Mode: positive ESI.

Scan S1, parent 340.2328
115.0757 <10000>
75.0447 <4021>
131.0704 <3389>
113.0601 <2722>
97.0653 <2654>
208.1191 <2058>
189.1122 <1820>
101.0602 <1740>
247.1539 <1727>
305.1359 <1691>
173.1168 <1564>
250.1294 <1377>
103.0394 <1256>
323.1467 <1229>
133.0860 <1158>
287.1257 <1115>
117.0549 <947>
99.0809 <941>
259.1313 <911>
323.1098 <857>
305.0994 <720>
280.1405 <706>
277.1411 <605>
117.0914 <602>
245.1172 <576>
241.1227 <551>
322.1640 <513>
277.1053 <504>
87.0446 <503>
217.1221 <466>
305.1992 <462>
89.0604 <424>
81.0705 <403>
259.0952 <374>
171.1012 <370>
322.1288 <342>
C15H34NO7+; most likely C15H30O7 as [M+NH4]+. No structure assigned. (p = 0.96). Retention time: 260 s.

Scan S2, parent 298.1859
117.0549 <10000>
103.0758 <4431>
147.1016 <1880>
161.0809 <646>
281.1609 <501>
Fragment formulas: 147.1016 C7H15O3+, 117.0549 C5H9O3+, 103.0758 C5H11O2+. C12H28NO7+; most likely C12H24O7 as [M+NH4]+. No structure assigned. Likely class: Carboxylic acids and derivatives. (p = 1.00). Retention time: 262 s.
Ranked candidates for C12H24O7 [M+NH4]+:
COCCOCCOCCOCCOCC(=O)OC (0.43)
COCCOCCOCCOCCOC(=O)COC (0.25)
not listed (0.32)

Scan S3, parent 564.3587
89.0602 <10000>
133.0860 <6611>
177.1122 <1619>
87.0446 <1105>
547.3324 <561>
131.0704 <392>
Fragments: 177.1122 C8H17O4+, 89.0602 C4H9O2+. C24H50O13, seen as [M+NH4]+. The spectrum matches dodecaethylene glycol, OCCOCCOCCOCCOCCOCCOCCOCCOCCOCCOCCOCCO (MSI level 2). Belongs to Organooxygen compounds. Retention time: 264 s.

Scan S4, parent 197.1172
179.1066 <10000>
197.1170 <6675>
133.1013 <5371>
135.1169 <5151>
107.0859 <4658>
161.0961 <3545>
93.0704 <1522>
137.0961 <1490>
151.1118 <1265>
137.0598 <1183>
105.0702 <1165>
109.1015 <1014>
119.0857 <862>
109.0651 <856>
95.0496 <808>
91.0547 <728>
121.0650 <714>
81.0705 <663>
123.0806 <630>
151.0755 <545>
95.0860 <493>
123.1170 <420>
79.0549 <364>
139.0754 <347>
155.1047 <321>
[M+H]+, C11H16O3, CC1(C)CC(O)CC2(C)OC(=O)C=C12, Loliolide [level 2]. (Benzofurans). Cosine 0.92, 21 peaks. Retention time: 266 s.

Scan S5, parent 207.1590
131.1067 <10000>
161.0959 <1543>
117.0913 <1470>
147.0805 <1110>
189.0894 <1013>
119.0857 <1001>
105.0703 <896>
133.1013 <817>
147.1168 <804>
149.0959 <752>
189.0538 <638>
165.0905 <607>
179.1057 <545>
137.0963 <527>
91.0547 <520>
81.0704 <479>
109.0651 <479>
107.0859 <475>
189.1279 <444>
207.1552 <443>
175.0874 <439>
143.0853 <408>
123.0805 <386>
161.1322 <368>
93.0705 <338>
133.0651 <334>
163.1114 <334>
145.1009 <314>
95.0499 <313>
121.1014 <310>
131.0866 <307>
Fragments: 131.1067 C7H15O2+, 117.0913 C6H13O2+. C10H23O4+; most likely C10H22O4 as [M+H]+. No structure assigned. Likely class: Organooxygen compounds. (p = 0.99). Retention time: 271 s.

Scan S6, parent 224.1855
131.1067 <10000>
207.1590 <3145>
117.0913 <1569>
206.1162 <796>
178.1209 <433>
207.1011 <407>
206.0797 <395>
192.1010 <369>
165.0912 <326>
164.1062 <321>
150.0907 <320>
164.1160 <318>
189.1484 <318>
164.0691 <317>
Fragment formulas: 207.1590 C10H23O4+, 131.1067 C7H15O2+, 117.0913 C6H13O2+. C10H26NO4+; most likely C10H22O4 as [M+NH4]+. No structure assigned. Likely class: Organooxygen compounds. (p = 0.97). Retention time: 271 s.
Ranked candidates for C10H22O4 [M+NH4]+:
COCC(C)OCC(C)OCC(C)O (0.20)
1-[1-(2-methoxypropoxy)propan-2-yloxy]propan-2-ol, COC(C)COCC(C)OCC(C)O (0.05)
3-[3-(3-methoxypropoxy)propoxy]propan-1-ol, COCCCOCCCOCCCO (0.04)
1-[2-(2-methoxypropoxy)propoxy]propan-2-ol, COC(C)COC(C)COCC(C)O (0.04)
not listed (0.67)

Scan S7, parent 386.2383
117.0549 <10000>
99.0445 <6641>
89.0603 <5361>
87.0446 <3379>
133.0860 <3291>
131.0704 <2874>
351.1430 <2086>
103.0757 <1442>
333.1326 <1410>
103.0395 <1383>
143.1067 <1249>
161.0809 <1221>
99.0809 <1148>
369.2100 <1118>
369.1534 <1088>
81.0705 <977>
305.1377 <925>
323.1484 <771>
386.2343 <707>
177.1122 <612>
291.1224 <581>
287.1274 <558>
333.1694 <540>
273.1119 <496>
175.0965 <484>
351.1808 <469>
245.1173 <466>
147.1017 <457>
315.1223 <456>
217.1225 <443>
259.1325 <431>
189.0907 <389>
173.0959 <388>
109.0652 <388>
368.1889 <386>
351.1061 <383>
C16H36NO9+; most likely C16H32O9 as [M+NH4]+. No structure assigned. (p = 0.97). Retention time: 272 s.
Ranked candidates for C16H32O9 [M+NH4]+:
COC(=O)CCOCCOCCOCCOCCOCCOCCO (0.10)
not listed (0.90)

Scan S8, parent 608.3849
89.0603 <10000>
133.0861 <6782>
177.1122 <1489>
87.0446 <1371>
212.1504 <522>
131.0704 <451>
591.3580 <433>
Main product ions: 177.1122 C8H17O4+, 131.0704 C6H11O3+, 89.0603 C4H9O2+, 87.0446 C4H7O2+. Best structure, with high confidence: HO-PEG13-OH, OCCOCCOCCOCCOCCOCCOCCOCCOCCOCCOCCOCCOCCO (C26H54O14, [M+NH4]+). Likely class: Organooxygen compounds. (p = 0.97). Retention time: 274 s.
Ranked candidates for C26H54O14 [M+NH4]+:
HO-PEG13-OH, OCCOCCOCCOCCOCCOCCOCCOCCOCCOCCOCCOCCOCCO (0.97)
not listed (0.03)

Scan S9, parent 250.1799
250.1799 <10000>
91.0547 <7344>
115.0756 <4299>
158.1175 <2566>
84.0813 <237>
Peaks explained: 158.1175 C8H16NO2+, 115.0756 C6H11O2+, 91.0547 C7H7+. C15H24NO2+; most likely C15H24NO2 as [M]+. No structure assigned. (p = 0.76). Retention time: 274 s.
Ranked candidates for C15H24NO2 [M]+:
COC(=O)CCCC[N+](C)(C)Cc1ccccc1 (in silico) (0.08)
C[N+](C)(CCCCCC(=O)O)Cc1ccccc1 (in silico) (0.03)
benzyl-dimethyl-(3-propanoyloxypropyl)azanium, CCC(=O)OCCC[N+](C)(C)Cc1ccccc1 (0.03)
not listed (0.86)

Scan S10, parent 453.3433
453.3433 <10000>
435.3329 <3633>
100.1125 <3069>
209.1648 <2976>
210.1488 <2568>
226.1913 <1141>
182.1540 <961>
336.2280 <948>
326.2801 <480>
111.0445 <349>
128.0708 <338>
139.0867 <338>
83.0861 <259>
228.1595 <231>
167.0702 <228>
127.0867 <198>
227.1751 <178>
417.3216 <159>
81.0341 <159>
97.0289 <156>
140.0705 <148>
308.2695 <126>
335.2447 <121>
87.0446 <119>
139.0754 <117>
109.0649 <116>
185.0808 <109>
The ion is C24H45N4O4+. Likely class: Lactams. (p = 1.00). Retention time: 277 s.

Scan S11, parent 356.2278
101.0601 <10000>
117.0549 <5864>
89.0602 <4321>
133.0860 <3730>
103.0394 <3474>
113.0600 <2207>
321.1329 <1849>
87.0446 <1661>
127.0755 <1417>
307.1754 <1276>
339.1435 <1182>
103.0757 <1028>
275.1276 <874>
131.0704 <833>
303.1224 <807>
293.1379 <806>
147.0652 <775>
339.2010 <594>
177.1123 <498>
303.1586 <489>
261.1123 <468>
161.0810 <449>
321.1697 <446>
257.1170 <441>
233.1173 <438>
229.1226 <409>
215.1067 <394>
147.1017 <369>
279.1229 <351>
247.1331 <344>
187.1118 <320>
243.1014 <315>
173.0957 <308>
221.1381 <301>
C15H34NO8+; most likely C15H30O8 as [M+NH4]+. No structure assigned. (p = 0.93). Retention time: 277 s.
Ranked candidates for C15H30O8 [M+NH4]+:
COC1COCCOCCOCCOCCOCCOCCO1 (in silico) (0.12)
not listed (0.88)

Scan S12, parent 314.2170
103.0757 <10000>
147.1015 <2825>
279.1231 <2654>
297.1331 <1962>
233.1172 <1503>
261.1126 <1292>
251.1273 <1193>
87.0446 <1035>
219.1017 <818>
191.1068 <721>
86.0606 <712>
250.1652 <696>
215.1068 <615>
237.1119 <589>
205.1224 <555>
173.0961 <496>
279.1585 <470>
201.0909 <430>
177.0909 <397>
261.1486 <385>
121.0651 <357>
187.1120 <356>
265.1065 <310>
C13H32NO7+; most likely C13H28O7 as [M+NH4]+. No structure assigned. Likely class: Organooxygen compounds. (p = 0.98). Retention time: 279 s.
Ranked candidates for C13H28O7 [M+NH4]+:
hexaethylene glycol monomethyl ether, COCCOCCOCCOCCOCCOCCO (0.29)
not listed (0.71)

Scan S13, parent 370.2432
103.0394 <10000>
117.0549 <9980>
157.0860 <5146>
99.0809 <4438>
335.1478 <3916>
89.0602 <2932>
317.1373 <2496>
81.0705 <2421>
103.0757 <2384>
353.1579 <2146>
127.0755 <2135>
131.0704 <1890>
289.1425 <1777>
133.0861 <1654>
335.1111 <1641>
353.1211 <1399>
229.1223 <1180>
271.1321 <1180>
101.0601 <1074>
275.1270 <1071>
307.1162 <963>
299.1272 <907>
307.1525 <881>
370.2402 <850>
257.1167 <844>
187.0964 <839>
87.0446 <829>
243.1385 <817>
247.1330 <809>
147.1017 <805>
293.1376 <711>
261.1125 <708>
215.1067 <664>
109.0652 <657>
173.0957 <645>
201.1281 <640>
Peaks explained: 117.0549 C5H9O3+, 103.0394 C4H7O3+. C16H36NO8+; most likely C16H32O8 as [M+NH4]+. No structure assigned. (p = 0.90). Retention time: 281 s.

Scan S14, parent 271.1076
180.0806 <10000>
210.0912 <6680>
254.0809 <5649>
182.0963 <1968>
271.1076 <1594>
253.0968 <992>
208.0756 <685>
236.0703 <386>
Putatively 10,11-Dihydro-10,11-dihydroxycarbamazepine (C15H14N2O3, [M+H]+): NC(=O)N1c2ccccc2C(O)C(O)c2ccccc21. (Benzazepines). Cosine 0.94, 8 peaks. Retention time: 285 s.

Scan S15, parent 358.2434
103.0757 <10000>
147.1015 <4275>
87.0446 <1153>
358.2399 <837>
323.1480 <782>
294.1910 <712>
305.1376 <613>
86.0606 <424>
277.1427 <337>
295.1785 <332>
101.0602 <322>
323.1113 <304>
C15H36NO8+; most likely C15H32O8 as [M+NH4]+. No structure assigned. (p = 0.96). Retention time: 286 s.
Ranked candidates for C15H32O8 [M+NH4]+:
COCCOCCOCCOCCOCCOCCOCCO (0.12)
COCCOCCOCCOCOCCOCCOCCOC (0.08)
not listed (0.80)

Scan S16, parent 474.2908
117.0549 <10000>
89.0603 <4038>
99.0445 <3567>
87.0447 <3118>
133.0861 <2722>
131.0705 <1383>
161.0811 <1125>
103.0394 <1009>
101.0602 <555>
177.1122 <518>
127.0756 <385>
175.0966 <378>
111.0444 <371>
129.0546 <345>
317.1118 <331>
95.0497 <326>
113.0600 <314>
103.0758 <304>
C20H44NO11+; most likely C20H40O11 as [M+NH4]+. No structure assigned. Likely class: Carboxylic acids and derivatives. (p = 0.95). Retention time: 290 s.
Ranked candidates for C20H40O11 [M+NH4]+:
COCCOCCOCCOCCOCCOCCOCCOCCOCC(=O)OC (0.34)
not listed (0.66)

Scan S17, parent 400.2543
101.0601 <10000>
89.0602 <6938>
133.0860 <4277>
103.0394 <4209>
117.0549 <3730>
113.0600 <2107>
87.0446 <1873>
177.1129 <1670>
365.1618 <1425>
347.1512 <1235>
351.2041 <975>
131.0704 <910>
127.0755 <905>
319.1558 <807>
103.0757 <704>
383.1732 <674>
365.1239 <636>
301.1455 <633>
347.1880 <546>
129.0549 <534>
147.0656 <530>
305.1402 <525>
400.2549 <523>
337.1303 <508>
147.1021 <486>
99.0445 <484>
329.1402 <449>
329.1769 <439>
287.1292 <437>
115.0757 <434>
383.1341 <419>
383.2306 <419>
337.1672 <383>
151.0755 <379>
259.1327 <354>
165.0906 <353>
C17H38NO9+; most likely C17H34O9 as [M+NH4]+. No structure assigned. (p = 0.94). Retention time: 291 s.

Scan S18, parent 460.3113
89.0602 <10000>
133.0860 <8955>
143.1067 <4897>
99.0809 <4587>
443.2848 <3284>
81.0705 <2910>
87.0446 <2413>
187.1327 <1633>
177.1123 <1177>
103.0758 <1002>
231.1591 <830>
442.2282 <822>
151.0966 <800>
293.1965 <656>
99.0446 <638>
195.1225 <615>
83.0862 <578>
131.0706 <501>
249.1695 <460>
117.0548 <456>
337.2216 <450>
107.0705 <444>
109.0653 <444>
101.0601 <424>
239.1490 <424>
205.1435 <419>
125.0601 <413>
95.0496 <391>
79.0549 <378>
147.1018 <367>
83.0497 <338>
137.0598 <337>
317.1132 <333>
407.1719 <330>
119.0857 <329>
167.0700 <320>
Peaks explained: 443.2848 C20H43O10+, 143.1067 C8H15O2+, 99.0809 C6H11O+, 89.0602 C4H9O2+, 87.0446 C4H7O2+, 81.0705 C6H9+. C20H46NO10+; most likely C20H42O10 as [M+NH4]+. No structure assigned. Likely class: Organooxygen compounds. (p = 0.98). Retention time: 292 s.

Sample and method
Source given for the study: environmental samples
MS platform: Q Exactive
Preparation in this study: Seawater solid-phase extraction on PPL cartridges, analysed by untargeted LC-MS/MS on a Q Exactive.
Material: coastal sea water DOM
Extract: PPL solid-phase extraction
Data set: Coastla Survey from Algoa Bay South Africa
